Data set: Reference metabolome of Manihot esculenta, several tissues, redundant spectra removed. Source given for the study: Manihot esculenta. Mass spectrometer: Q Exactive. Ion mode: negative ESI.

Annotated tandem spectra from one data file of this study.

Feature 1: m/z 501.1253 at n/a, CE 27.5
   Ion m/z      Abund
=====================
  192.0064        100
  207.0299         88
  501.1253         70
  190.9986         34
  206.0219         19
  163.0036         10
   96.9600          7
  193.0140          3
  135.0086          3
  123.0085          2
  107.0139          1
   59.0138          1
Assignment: Ion C21H25O14-, likely [M-H]- of C21H26O14; structure open.
Peak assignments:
- 206.0219 = C10H6O5-•
- 207.0299 = C10H7O5-
- 501.1253 = C21H25O14- (precursor)

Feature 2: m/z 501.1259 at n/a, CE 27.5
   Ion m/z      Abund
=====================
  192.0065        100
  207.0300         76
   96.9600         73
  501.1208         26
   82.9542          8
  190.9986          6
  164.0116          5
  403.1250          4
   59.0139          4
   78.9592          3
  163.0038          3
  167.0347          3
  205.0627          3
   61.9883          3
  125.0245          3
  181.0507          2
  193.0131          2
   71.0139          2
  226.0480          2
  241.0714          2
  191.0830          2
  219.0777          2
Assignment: Ion C21H25O14-, likely [M-H]- of C21H26O14; structure open.
Peak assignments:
- 207.0300 = C10H7O5-
- 403.1250 = C17H23O11- (C4H2O3 lost)
- 501.1208 = C21H25O14- (precursor)

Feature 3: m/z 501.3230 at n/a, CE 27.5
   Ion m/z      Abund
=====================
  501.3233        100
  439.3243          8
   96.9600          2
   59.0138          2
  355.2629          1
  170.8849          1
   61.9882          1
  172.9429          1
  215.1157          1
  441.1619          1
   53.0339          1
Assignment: No confident match or formula.
